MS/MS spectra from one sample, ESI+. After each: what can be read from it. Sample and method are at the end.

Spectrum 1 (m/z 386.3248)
104.0705 / 100 (C4H10NO2+), 386.3261 / 70 (C22H44NO4+ (precursor)), 368.3158 / 67 (C22H42NO3+ loss of H2O), 384.3111 / 49, 90.0548 / 39 (C3H8NO2+), 369.3188 / 15, 366.3004 / 5, 306.2787 / 5 (C20H36NO+ loss of C2H8O3), 110.0597 / 5 (C6H8NO+), 83.0856 / 4 (C6H11+), 97.1013 / 4 (C7H13+), 334.2747 / 4, 95.0853 / 4, 105.0739 / 4, 118.0856 / 3, 69.0701 / 3, 121.1009 / 3, 135.1161 / 3, 93.0692 / 3
Composition C22H44NO4+; not identified further. RT = 855 s

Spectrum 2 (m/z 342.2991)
90.0547 / 100 (C3H8NO2+), 342.2996 / 37 (C20H40NO3+ (precursor)), 104.0704 / 13 (C4H10NO2+), 118.0858 / 10 (C5H12NO2+), 95.0852 / 7 (C7H11+), 109.1007 / 4 (C8H13+), 81.0696 / 3, 340.2842 / 3, 91.0579 / 3, 83.0852 / 3, 97.1007 / 2, 85.1013 / 2, 123.1163 / 2
Composition C20H40NO3+; not identified further. Class: Carboxylic acids and derivatives. RT = 860 s

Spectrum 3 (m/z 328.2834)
104.0702 / 100 (C4H10NO2+), 118.0856 / 15 (C5H12NO2+), 328.2838 / 12 (C19H38NO3+ (precursor)), 105.0735 / 5, 95.0850 / 4, 296.2575 / 3, 109.1000 / 3, 81.0696 / 2
C19H38NO3+; most likely C19H37NO3 as [M+H]+. No structure assigned. RT = 864 s

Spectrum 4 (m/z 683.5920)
342.2993 / 100 (C20H40NO3+), 90.0546 / 56 (C3H8NO2+), 343.3026 / 23, 104.0702 / 11 (C4H10NO2+), 340.2838 / 4, 344.3056 / 2
Composition C40H79N2O6+; not identified further. Class: Carboxylic acids and derivatives. RT = 865 s

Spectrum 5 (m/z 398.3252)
118.0858 / 100 (C5H12NO2+), 398.3258 / 39 (C23H44NO4+ (precursor)), 380.3152 / 20 (C23H42NO3+ loss of H2O), 104.0702 / 17 (C4H10NO2+), 366.2995 / 9 (C22H40NO3+ loss of CH4O), 119.0889 / 6, 95.0849 / 5 (C7H11+), 381.3199 / 5, 116.0700 / 3, 109.1010 / 3, 81.0697 / 3, 380.2792 / 2, 396.4573 / 2
Composition C23H44NO4+; not identified further. Class: Carboxylic acids and derivatives. RT = 869 s

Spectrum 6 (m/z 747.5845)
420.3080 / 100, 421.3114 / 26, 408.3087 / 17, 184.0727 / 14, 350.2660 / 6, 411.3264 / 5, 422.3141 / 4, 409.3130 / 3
Unassigned. RT = 870 s

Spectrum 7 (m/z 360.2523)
154.0492 / 100 (C7H8NO3+), 128.0699 / 99 (C6H10NO2+), 342.2422 / 51 (C22H32NO2+ loss of H2O), 172.0598 / 42, 95.0852 / 34 (C7H11+), 360.2531 / 27 (C22H34NO3+ (precursor)), 81.0696 / 25 (C6H9+), 182.0804 / 22 (C9H12NO3+), 140.0700 / 20 (C7H10NO2+), 109.1010 / 20 (C8H13+), 215.1791 / 18 (C16H23+), 192.1012 / 16 (C11H14NO2+), 126.0547 / 15 (C6H8NO2+), 170.0803 / 14 (C8H12NO3+), 343.2464 / 12, 123.1164 / 12 (C9H15+), 206.1165 / 12 (C12H16NO2+), 79.0542 / 12 (C6H7+), 194.1170 / 12 (C11H16NO2+), 93.0697 / 11 (C7H9+), 97.0278 / 11 (C5H5O2+), 121.1006 / 9 (C9H13+)
C22H34NO3+; most likely C22H33NO3 as [M+H]+. No structure assigned. RT = 870 s

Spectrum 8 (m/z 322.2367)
322.2372 / 100 (C19H32NO3+ (precursor)), 154.0491 / 39 (C7H8NO3+), 140.0336 / 19 (C6H6NO3+), 128.0703 / 18 (C6H10NO2+), 172.0601 / 16, 304.2263 / 16 (C19H30NO2+ loss of H2O), 140.0700 / 16 (C7H10NO2+), 126.0542 / 14 (C6H8NO2+), 166.0857 / 8 (C9H12NO2+), 114.0547 / 8 (C5H8NO2+), 182.0799 / 7 (C9H12NO3+), 152.0699 / 6 (C8H10NO2+), 158.0442 / 6, 97.0282 / 4 (C5H5O2+), 154.0856 / 4 (C8H12NO2+), 95.0852 / 3 (C7H11+), 109.1005 / 3 (C8H13+), 155.0531 / 3, 81.0702 / 3 (C6H9+), 110.0598 / 3 (C6H8NO+), 305.2292 / 3, 168.0644 / 3 (C8H10NO3+)
C19H32NO3+; most likely C19H31NO3 as [M+H]+. No structure assigned. RT = 871 s

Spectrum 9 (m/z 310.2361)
310.2369 / 100 (C18H32NO3+ (precursor)), 140.0699 / 18 (C7H10NO2+), 166.0854 / 9 (C9H12NO2+), 128.0699 / 5 (C6H10NO2+), 110.0597 / 4 (C6H8NO+), 95.0854 / 3 (C7H11+), 124.0754 / 2 (C7H10NO+), 292.2267 / 2 (C18H30NO2+ loss of H2O), 81.0697 / 2 (C6H9+), 97.0282 / 2 (C5H5O2+), 112.0753 / 2 (C6H10NO+), 126.0548 / 2 (C6H8NO2+), 138.0544 / 2 (C7H8NO2+), 138.0907 / 2 (C8H12NO+), 109.1007 / 1 (C8H13+), 141.0737 / 1, 183.1737 / 1, 154.0855 / 1 (C8H12NO2+), 264.2315 / 1 (C17H30NO+ loss of CH2O2), 152.0699 / 1 (C8H10NO2+), 86.0601 / 1 (C4H8NO+), 125.0229 / 1 (C6H5O3+)
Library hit: CCCCCCCCCCCC(=O)c1c(O)c(C)n(C)c1O; C18H31NO3; [M+H]+. Chain, branch and double-bond positions are not determined. RT = 874 s

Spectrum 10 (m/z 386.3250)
118.0859 / 100 (C5H12NO2+), 386.3266 / 39 (C22H44NO4+ (precursor)), 368.3159 / 17 (C22H42NO3+ loss of H2O), 354.3003 / 11 (C21H40NO3+ loss of CH4O), 119.0889 / 6, 116.0703 / 4, 369.3192 / 3, 104.0705 / 3, 97.1008 / 2
Composition C22H44NO4+; not identified further. Class: Carboxylic acids and derivatives. RT = 882 s

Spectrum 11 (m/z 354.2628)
336.2534 / 100 (C20H34NO3+ loss of H2O), 104.0704 / 48 (C4H10NO2+), 154.0500 / 41 (C7H8NO3+), 354.2640 / 40 (C20H36NO4+ (precursor)), 118.0860 / 33 (C5H12NO2+), 140.0337 / 24 (C6H6NO3+), 337.2575 / 19, 126.0548 / 17 (C6H8NO2+), 172.0598 / 17 (C7H10NO4+), 90.0546 / 15 (C3H8NO2+), 352.2833 / 14, 128.0703 / 10 (C6H10NO2+), 140.0696 / 9 (C7H10NO2+), 164.0705 / 9 (C9H10NO2+), 95.0855 / 7 (C7H11+), 114.0554 / 7 (C5H8NO2+), 138.0551 / 7 (C7H8NO2+), 318.2430 / 6 (C20H32NO2+ loss of 2 H2O)
C20H36NO4+; most likely C20H35NO4 as [M+H]+. No structure assigned. RT = 884 s

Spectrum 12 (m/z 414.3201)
354.2998 / 100 (C21H40NO3+ loss of C2H4O2), 90.0548 / 37 (C3H8NO2+), 355.3029 / 24, 265.2520 / 16 (C18H33O+), 104.0702 / 14 (C4H10NO2+), 414.3210 / 9 (C23H44NO5+ (precursor)), 372.3096 / 5 (C21H42NO4+ loss of C2H2O), 97.1011 / 4 (C7H13+), 118.0859 / 4 (C5H12NO2+), 121.1007 / 4 (C9H13+), 83.0851 / 4, 95.0855 / 3, 135.1161 / 3, 109.1006 / 3, 266.2554 / 3, 81.0698 / 3, 356.3068 / 2, 107.0854 / 2
C23H44NO5+; most likely C23H43NO5 as [M+H]+. No structure assigned. Class: Carboxylic acids and derivatives. RT = 890 s.
Structure candidates for C23H43NO5 [M+H]+, most likely first: CCCCCCCCCCCCCCCC(CC(=O)NC(C)C(=O)O)OC(C)=O (in silico) (0.12) | other (0.88)

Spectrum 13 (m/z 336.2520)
336.2524 / 100 (C20H34NO3+ (precursor)), 140.0336 / 50 (C6H6NO3+), 114.0545 / 22 (C5H8NO2+), 154.0494 / 18 (C7H8NO3+), 158.0443 / 14, 318.2420 / 14 (C20H32NO2+ loss of H2O), 126.0544 / 12 (C6H8NO2+), 128.0700 / 10 (C6H10NO2+), 172.0600 / 7, 168.0649 / 7 (C8H10NO3+), 112.0389 / 6 (C5H6NO2+), 182.0804 / 5 (C9H12NO3+), 152.0701 / 4 (C8H10NO2+), 141.0368 / 3, 140.0700 / 3 (C7H10NO2+), 319.2453 / 3, 156.0648 / 3 (C7H10NO3+), 83.0127 / 2, 97.0281 / 2, 180.1013 / 2, 280.1901 / 2, 99.0075 / 2
Composition C20H34NO3+; not identified further. RT = 893 s

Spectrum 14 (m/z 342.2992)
118.0858 / 100 (C5H12NO2+), 104.0704 / 25 (C4H10NO2+), 342.3000 / 12 (C20H40NO3+ (precursor)), 119.0889 / 6, 310.2740 / 5 (C19H36NO2+ loss of CH4O), 90.0544 / 4 (C3H8NO2+), 95.0854 / 4, 81.0698 / 3, 109.1012 / 3, 340.3938 / 2
C20H40NO3+; most likely C20H39NO3 as [M+H]+. No structure assigned. Class: Carboxylic acids and derivatives. RT = 895 s

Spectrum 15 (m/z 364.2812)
104.0702 / 100 (C4H10NO2+), 364.2817 / 85 (C20H39NNaO3+ (precursor)), 154.0492 / 20, 90.0548 / 14 (C3H8NO2+), 118.0856 / 11 (C5H12NO2+), 172.0601 / 8, 350.2688 / 8, 81.0701 / 5 (C6H9+), 362.2675 / 5, 128.0700 / 5 (C6H10NO2+), 140.0344 / 4
C20H39NNaO3+; most likely C20H39NO3 as [M+Na]+. No structure assigned. Class: Carboxylic acids and derivatives. Another ion of the same compound would help confirm this. RT = 895 s

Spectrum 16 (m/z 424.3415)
118.0857 / 100 (C5H12NO2+), 424.3417 / 37 (C25H46NO4+ (precursor)), 406.3314 / 16 (C25H44NO3+ loss of H2O), 392.3156 / 9 (C24H42NO3+ loss of CH4O), 119.0890 / 6, 407.3346 / 4, 104.0699 / 4 (C4H10NO2+), 366.2986 / 4, 422.3242 / 3, 393.3191 / 3, 116.0703 / 3, 422.2870 / 3, 114.0548 / 3, 95.0855 / 2, 93.0694 / 2
Composition C25H46NO4+; not identified further. Class: Carboxylic acids and derivatives. RT = 896 s

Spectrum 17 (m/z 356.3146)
104.0703 / 100 (C4H10NO2+), 90.0549 / 53 (C3H8NO2+), 118.0860 / 46 (C5H12NO2+), 356.3154 / 27 (C21H42NO3+ (precursor)), 354.2996 / 14, 95.0855 / 6 (C7H11+), 336.2534 / 4, 105.0735 / 4, 109.1010 / 4 (C8H13+), 354.2638 / 4, 154.0499 / 4, 322.2739 / 4, 81.0697 / 3, 119.0889 / 3, 91.0574 / 2, 83.0855 / 2
C21H42NO3+; most likely C21H41NO3 as [M+H]+. No structure assigned. Class: Carboxylic acids and derivatives. RT = 896 s.
Structure candidates for C21H41NO3 [M+H]+, most likely first: N-Stearoyl alanine, CCCCCCCCCCCCCCCCCC(=O)NC(C)C(=O)O (0.06) | 2-[methyl(octadecanoyl)amino]acetic acid, CCCCCCCCCCCCCCCCCC(=O)N(C)CC(=O)O (0.04) | other (0.90)

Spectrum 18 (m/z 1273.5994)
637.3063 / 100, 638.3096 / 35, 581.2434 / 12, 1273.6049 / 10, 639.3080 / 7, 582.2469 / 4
No annotation. RT = 900 s

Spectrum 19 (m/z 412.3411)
118.0861 / 100 (C5H12NO2+), 412.3424 / 42 (C24H46NO4+ (precursor)), 394.3319 / 15 (C24H44NO3+ loss of H2O), 380.3165 / 10 (C23H42NO3+ loss of CH4O), 119.0891 / 6, 354.3014 / 5, 104.0705 / 4 (C4H10NO2+), 395.3347 / 4, 173.0962 / 4, 191.1065 / 3, 95.0856 / 3, 116.0706 / 3, 381.3199 / 2
Composition C24H46NO4+; not identified further. Class: Carboxylic acids and derivatives. RT = 904 s

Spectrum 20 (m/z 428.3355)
368.3157 / 100 (C22H42NO3+ loss of C2H4O2), 104.0704 / 36 (C4H10NO2+), 90.0550 / 32 (C3H8NO2+), 369.3192 / 22, 428.3377 / 11 (C24H46NO5+ (precursor)), 386.3263 / 6 (C22H44NO4+ loss of C2H2O), 366.3007 / 6 (C22H40NO3+ loss of C2H6O2), 173.0953 / 6 (C12H13O+), 265.2526 / 5 (C18H33O+), 191.1060 / 5 (C12H15O2+), 350.3050 / 5 (C22H40NO2+ loss of C2H6O3), 279.2676 / 5 (C19H35O+), 95.0854 / 5 (C7H11+), 118.0859 / 4 (C5H12NO2+), 97.1007 / 4, 426.3456 / 4, 425.3416 / 4, 121.1010 / 4, 135.1165 / 3, 81.0697 / 3, 261.2563 / 3, 107.0855 / 3
Composition C24H46NO5+; not identified further. RT = 919 s

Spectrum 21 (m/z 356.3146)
90.0549 / 100 (C3H8NO2+), 356.3156 / 36 (C21H42NO3+ (precursor)), 104.0704 / 11 (C4H10NO2+), 354.3006 / 6, 95.0856 / 5 (C7H11+), 267.2679 / 5 (C18H35O+ loss of C3H7NO2), 118.0859 / 5 (C5H12NO2+), 91.0578 / 3, 341.3057 / 3, 109.1011 / 3, 85.1013 / 3, 81.0701 / 2, 71.0859 / 2
Composition C21H42NO3+; not identified further. Class: Carboxylic acids and derivatives. RT = 920 s

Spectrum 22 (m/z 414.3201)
354.3005 / 100 (C21H40NO3+ loss of C2H4O2), 104.0705 / 92 (C4H10NO2+), 118.0861 / 76 (C5H12NO2+), 412.3424 / 23, 355.3036 / 22, 394.3323 / 13, 414.3221 / 12 (C23H44NO5+ (precursor)), 322.2738 / 9 (C20H36NO2+ loss of C3H8O3), 380.3163 / 7, 372.3110 / 6 (C21H42NO4+ loss of C2H2O), 95.0858 / 6 (C7H11+), 251.2370 / 5 (C17H31O+), 119.0888 / 5, 121.1007 / 4, 105.0728 / 4, 395.3352 / 3, 97.1011 / 3, 356.3097 / 3, 83.0859 / 3, 116.0707 / 3, 102.0548 / 2, 81.0697 / 2
Composition C23H44NO5+; not identified further. Class: Carboxylic acids and derivatives. RT = 920 s

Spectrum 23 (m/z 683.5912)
342.3013 / 100 (C23H38N2+•), 104.0709 / 75 (C4H10NO2+), 343.3034 / 58, 105.0736 / 11, 344.3062 / 7, 310.2743 / 5 (C19H36NO2+)
Composition C40H79N2O6+; not identified further. Class: Carboxylic acids and derivatives. RT = 925 s

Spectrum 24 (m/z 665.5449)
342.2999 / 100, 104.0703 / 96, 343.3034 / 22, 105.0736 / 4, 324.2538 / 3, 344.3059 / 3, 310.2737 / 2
No annotation. RT = 927 s

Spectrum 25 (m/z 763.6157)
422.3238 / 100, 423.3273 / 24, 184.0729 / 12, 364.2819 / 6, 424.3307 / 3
Not annotated. RT = 929 s

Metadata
Source: Melophlus (sponge)
Study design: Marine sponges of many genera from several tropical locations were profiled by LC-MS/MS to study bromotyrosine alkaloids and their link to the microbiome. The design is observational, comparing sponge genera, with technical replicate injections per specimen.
Sample: material: frozen sponge tissue; method: C18 reversed phase, positive ESI, Bruker ImpactII Qq-TOF; extract: dichloromethane-methanol (1:1); setting: Guam
Study: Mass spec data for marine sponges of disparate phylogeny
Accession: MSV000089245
